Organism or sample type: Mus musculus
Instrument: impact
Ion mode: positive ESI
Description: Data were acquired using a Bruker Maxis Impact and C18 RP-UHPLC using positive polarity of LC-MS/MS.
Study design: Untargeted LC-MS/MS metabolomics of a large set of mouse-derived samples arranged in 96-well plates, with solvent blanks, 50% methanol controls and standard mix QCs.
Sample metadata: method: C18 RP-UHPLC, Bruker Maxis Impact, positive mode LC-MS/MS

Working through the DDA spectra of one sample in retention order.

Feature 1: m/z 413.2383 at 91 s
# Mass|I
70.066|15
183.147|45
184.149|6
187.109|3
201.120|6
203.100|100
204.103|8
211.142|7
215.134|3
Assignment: Ion C19H33N4O6+, likely [M+H]+ of C19H32N4O6; structure open.
Structure candidates for C19H32N4O6 [M+H]+, most likely first: CCC(C)C(NC(=O)C1CCCN1)C(=O)N1CCCC1C(=O)NC(CO)C(=O)O (in silico), p=11%; CC(C)CC(NC(=O)C1CCCN1)C(=O)N1CCCC1C(=O)NC(CO)C(=O)O (in silico), p=4%; other, p=85%

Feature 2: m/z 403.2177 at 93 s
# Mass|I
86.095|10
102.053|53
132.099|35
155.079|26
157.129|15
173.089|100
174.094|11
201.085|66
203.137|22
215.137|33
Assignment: Ion C17H31N4O7+, likely [M+H]+ of C17H30N4O7; structure open.

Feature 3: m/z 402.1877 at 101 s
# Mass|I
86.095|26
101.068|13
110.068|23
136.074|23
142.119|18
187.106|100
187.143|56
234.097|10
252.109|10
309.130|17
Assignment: Not annotated.

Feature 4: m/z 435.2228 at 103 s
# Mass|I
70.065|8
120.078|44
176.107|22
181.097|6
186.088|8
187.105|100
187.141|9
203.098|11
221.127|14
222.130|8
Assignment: Ion C21H31N4O6+, likely [M+H]+ of C21H30N4O6; structure open.
Structure candidates for C21H30N4O6 [M+H]+, most likely first: CC(NC(=O)C1CCCN1C(=O)C(NC(=O)C(N)Cc1ccccc1)C(C)O)C(=O)O (in silico), p=21%; other, p=79%

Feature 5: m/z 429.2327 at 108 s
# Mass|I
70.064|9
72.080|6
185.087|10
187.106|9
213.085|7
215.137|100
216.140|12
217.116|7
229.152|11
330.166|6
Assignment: Ion C19H33N4O7+, likely [M+H]+ of C19H32N4O7; structure open. Likely class: Polypeptides.
Structure candidates for C19H32N4O7 [M+H]+, most likely first: CC(C)C(N)C(=O)NC(CC(=O)O)C(=O)N1CCCC1C(=O)NC(C(=O)O)C(C)C (in silico), p=16%; other, p=84%

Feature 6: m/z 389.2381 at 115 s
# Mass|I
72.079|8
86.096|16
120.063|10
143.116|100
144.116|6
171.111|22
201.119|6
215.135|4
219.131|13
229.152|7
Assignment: Ion C17H33N4O6+, likely [M+H]+ of C17H32N4O6; structure open.

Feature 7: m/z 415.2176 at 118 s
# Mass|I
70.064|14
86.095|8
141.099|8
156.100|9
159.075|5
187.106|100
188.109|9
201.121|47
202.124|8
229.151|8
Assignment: Ion C18H31N4O7+, likely [M+H]+ of C18H30N4O7; structure open. Likely class: Polypeptides.
Structure candidates for C18H30N4O7 [M+H]+, most likely first: CCC(C)C(NC(=O)C(N)CC(=O)O)C(=O)N1CCCC1C(=O)NC(C)C(=O)O (in silico), p=8%; CC(C)CC(NC(=O)C(N)CC(=O)O)C(=O)N1CCCC1C(=O)NC(C)C(=O)O (in silico), p=4%; other, p=88%

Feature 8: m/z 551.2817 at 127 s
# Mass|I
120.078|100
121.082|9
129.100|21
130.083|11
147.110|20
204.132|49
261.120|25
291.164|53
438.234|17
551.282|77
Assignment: Ion C25H39N6O8+, likely [M+H]+ of C25H38N6O8; structure open.
Structure candidates for C25H38N6O8 [M+H]+, most likely first: CC(=O)NC(C)C(=O)NC(Cc1ccccc1)C(=O)NC(CO)C(=O)NCC(=O)NC(CCCCN)C(=O)O (in silico), p=23%; other, p=77%

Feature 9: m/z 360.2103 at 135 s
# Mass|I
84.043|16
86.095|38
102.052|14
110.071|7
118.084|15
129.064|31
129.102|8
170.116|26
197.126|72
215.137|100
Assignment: Ion C16H30N3O6+, likely [M+H]+ of C16H29N3O6; structure open.
Structure candidates for C16H29N3O6 [M+H]+, most likely first: Glu-Ile-Val, CCC(C)C(NC(=O)C(N)CCC(=O)O)C(=O)NC(C(=O)O)C(C)C, p=12%; Glu-Leu-Val, CC(C)CC(NC(=O)C(N)CCC(=O)O)C(=O)NC(C(=O)O)C(C)C, p=8%; other, p=80%

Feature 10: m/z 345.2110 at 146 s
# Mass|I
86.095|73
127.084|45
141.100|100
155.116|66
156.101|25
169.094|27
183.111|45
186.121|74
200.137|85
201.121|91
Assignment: Ion C15H29N4O5+, likely [M+H]+ of C15H28N4O5; structure open.
Structure candidates for C15H28N4O5 [M+H]+, most likely first: Asn-Leu-Val, CC(C)CC(NC(=O)C(N)CC(N)=O)C(=O)NC(C(=O)O)C(C)C, p=7%; Asn-Val-Leu, CC(C)CC(NC(=O)C(NC(=O)C(N)CC(N)=O)C(C)C)C(=O)O, p=5%; Leu-Asn-Val, CC(C)CC(N)C(=O)NC(CC(N)=O)C(=O)NC(C(=O)O)C(C)C, p=4%; other, p=84%

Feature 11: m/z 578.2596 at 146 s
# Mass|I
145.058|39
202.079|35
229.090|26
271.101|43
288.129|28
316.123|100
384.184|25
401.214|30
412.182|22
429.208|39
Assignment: Ion C22H40N7O9S+, likely [M+H]+ of C22H39N7O9S; structure open.

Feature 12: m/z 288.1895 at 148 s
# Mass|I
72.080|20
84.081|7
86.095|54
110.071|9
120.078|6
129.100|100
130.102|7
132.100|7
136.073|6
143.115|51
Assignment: Ion C13H26N3O4+, likely [M+H]+ of C13H25N3O4; structure open.
Structure candidates for C13H25N3O4 [M+H]+, most likely first: Gly-Ile-Val, CCC(C)C(NC(=O)CN)C(=O)NC(C(=O)O)C(C)C, p=7%; Gly-Val-Ile, CCC(C)C(NC(=O)C(NC(=O)CN)C(C)C)C(=O)O, p=6%; other, p=87%

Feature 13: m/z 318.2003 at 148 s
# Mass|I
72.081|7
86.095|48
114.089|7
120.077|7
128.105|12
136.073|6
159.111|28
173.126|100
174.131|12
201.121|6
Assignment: Ion C14H28N3O5+, likely [M+H]+ of C14H27N3O5; structure open.
Structure candidates for C14H27N3O5 [M+H]+, most likely first: Ser-Leu-Val, CC(C)CC(NC(=O)C(N)CO)C(=O)NC(C(=O)O)C(C)C, p=19%; Ser-Ile-Val, CCC(C)C(NC(=O)C(N)CO)C(=O)NC(C(=O)O)C(C)C, p=11%; other, p=70%

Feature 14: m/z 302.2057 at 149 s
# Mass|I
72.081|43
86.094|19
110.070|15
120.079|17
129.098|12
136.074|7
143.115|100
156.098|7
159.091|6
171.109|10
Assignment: Ion C14H28N3O4+, likely [M+H]+ of C14H27N3O4; structure open.
Structure candidates for C14H27N3O4 [M+H]+, most likely first: Ala-Val-Leu, CC(C)CC(NC(=O)C(NC(=O)C(C)N)C(C)C)C(=O)O, p=19%; Ala-Val-Ile, CCC(C)C(NC(=O)C(NC(=O)C(C)N)C(C)C)C(=O)O, p=11%; other, p=70%

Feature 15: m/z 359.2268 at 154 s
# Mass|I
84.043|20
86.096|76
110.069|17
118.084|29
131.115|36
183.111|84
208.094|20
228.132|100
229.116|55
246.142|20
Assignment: Ion C16H31N4O5+, likely [M+H]+ of C16H30N4O5; structure open.
Structure candidates for C16H30N4O5 [M+H]+, most likely first: Ile-Gln-Val, CCC(C)C(N)C(=O)NC(CCC(N)=O)C(=O)NC(C(=O)O)C(C)C, p=19%; Leu-Gln-Val, CC(C)CC(N)C(=O)NC(CCC(N)=O)C(=O)NC(C(=O)O)C(C)C, p=9%; other, p=72%

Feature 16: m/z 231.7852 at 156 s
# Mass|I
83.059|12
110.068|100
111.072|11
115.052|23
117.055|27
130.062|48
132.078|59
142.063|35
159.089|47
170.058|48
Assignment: Unknown.

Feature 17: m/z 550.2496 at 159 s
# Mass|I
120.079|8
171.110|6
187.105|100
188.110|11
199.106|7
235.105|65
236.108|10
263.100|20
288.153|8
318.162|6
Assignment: Ion C25H36N5O9+, likely [M+H]+ of C25H35N5O9; structure open. Likely class: Polypeptides.
Structure candidates for C25H35N5O9 [M+H]+, most likely first: CC(NC(=O)C1CCCN1C(=O)C(NC(=O)C(Cc1ccccc1)NC(=O)C(N)CC(=O)O)C(C)O)C(=O)O (in silico), p=21%; other, p=79%

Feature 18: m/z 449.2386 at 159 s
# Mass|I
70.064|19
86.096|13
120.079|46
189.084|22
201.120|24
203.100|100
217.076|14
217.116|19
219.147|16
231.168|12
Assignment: Ion C22H33N4O6+, likely [M+H]+ of C22H32N4O6; structure open.
Structure candidates for C22H32N4O6 [M+H]+, most likely first: CC(C)C(N)C(=O)NC(Cc1ccccc1)C(=O)N1CCCC1C(=O)NC(CO)C(=O)O (in silico), p=8%; CC(C)C(NC(=O)C(N)Cc1ccccc1)C(=O)N1CCCC1C(=O)NC(CO)C(=O)O (in silico), p=7%; other, p=85%

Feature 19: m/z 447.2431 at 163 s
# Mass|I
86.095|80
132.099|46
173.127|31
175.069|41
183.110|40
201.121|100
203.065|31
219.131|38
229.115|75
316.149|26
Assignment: Ion C19H35N4O8+, likely [M+H]+ of C19H34N4O8; structure open.

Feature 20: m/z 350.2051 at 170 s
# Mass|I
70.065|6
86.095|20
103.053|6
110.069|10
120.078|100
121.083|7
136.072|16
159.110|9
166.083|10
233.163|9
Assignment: Ion C18H28N3O4+, likely [M+H]+ of C18H27N3O4; structure open.
Structure candidates for C18H27N3O4 [M+H]+, most likely first: Phe-Leu-Ala, CC(C)CC(NC(=O)C(N)Cc1ccccc1)C(=O)NC(C)C(=O)O, p=14%; Phe-Ala-Ile, CCC(C)C(NC(=O)C(C)NC(=O)C(N)Cc1ccccc1)C(=O)O, p=7%; Phe-Ile-Ala, CCC(C)C(NC(=O)C(N)Cc1ccccc1)C(=O)NC(C)C(=O)O, p=6%; other, p=73%

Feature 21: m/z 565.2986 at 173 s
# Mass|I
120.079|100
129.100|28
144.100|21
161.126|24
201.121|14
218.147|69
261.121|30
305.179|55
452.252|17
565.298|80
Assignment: No confident match or formula.

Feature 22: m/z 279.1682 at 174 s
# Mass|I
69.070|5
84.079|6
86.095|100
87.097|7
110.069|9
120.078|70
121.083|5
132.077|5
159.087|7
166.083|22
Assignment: Level 3: C15H22N2O3 | [M+H]+ | H-Leu-Phe-OH or isomer | c1(CC(NC(=O)C(N)CC(C)C)C(=O)O)ccccc1

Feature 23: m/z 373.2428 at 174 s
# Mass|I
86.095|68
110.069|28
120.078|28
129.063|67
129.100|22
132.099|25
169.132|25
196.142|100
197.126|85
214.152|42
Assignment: Ion C17H33N4O5+, likely [M+H]+ of C17H32N4O5; structure open.

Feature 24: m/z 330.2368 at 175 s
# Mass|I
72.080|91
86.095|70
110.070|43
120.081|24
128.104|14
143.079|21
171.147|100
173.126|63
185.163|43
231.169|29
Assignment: Ion C16H32N3O4+, likely [M+H]+ of C16H31N3O4; structure open.
Structure candidates for C16H31N3O4 [M+H]+, most likely first: Val-Val-Ile, CCC(C)C(NC(=O)C(NC(=O)C(N)C(C)C)C(C)C)C(=O)O, p=30%; Val-Val-Leu, CC(C)CC(NC(=O)C(NC(=O)C(N)C(C)C)C(C)C)C(=O)O, p=9%; other, p=61%

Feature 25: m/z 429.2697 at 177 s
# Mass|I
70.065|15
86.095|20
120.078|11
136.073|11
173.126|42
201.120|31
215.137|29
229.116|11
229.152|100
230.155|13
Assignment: Ion C20H37N4O6+, likely [M+H]+ of C20H36N4O6; structure open.

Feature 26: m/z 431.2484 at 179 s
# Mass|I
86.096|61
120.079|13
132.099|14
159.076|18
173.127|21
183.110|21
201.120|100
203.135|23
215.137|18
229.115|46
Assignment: Ion C19H35N4O7+, likely [M+H]+ of C19H34N4O7; structure open.

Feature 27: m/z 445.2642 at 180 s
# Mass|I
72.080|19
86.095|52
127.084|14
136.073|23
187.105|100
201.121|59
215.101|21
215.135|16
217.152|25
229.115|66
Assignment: Ion C20H37N4O7+, likely [M+H]+ of C20H36N4O7; structure open.

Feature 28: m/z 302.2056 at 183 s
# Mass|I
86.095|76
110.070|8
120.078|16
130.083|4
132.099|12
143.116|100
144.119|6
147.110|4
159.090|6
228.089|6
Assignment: Ion C14H28N3O4+, likely [M+H]+ of C14H27N3O4; structure open.
Structure candidates for C14H27N3O4 [M+H]+, most likely first: Gly-Ile-Ile, CCC(C)C(NC(=O)C(NC(=O)CN)C(C)CC)C(=O)O, p=17%; Gly-Leu-Ile, CCC(C)C(NC(=O)C(CC(C)C)NC(=O)CN)C(=O)O, p=5%; Gly-Ile-Leu, CCC(C)C(NC(=O)CN)C(=O)NC(CC(C)C)C(=O)O, p=4%; other, p=74%

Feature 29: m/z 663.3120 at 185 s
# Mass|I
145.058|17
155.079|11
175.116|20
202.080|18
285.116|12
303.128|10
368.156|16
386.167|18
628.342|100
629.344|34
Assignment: Not annotated.

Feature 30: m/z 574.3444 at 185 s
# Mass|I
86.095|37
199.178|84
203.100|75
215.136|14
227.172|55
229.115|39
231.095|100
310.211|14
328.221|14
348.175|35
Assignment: Ion C26H48N5O9+, likely [M+H]+ of C26H47N5O9; structure open.

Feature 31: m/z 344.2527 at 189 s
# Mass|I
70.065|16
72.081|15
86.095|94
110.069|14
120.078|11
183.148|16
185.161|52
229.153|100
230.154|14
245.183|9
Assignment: Ion C17H34N3O4+, likely [M+H]+ of C17H33N3O4; structure open.

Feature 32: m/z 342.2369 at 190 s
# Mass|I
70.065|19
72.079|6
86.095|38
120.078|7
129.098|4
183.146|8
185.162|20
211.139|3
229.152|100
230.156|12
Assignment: Formula C17H31N3O4, ion [M+H]+. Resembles diprotin A (CCC(C)C(N)C(=O)N1CCCC1C(=O)NC(C(=O)O)C(C)CC) but not peak for peak; possibly an isomer.

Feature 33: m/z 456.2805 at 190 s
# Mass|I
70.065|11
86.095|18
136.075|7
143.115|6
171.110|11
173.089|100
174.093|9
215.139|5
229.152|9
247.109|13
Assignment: Ion C21H38N5O6+, likely [M+H]+ of C21H37N5O6; structure open.

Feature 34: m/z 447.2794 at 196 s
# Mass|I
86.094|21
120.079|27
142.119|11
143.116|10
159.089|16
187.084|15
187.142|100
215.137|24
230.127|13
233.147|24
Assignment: Ion C20H39N4O7+, likely [M+H]+ of C20H38N4O7; structure open.

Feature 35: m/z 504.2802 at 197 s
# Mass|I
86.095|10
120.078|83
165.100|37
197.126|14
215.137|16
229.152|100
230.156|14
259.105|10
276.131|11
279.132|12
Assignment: Ion C25H38N5O6+, likely [M+H]+ of C25H37N5O6; structure open.

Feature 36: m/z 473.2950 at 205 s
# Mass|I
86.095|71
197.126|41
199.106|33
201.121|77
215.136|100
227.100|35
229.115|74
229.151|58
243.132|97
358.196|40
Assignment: Ion C22H41N4O7+, likely [M+H]+ of C22H40N4O7; structure open.

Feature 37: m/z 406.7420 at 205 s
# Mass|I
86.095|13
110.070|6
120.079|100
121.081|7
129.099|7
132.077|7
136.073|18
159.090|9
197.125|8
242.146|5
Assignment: Unassigned.

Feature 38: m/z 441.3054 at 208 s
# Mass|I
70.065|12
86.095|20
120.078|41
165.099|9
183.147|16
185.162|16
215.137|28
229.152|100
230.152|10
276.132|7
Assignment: Ion C22H41N4O5+, likely [M+H]+ of C22H40N4O5; structure open.
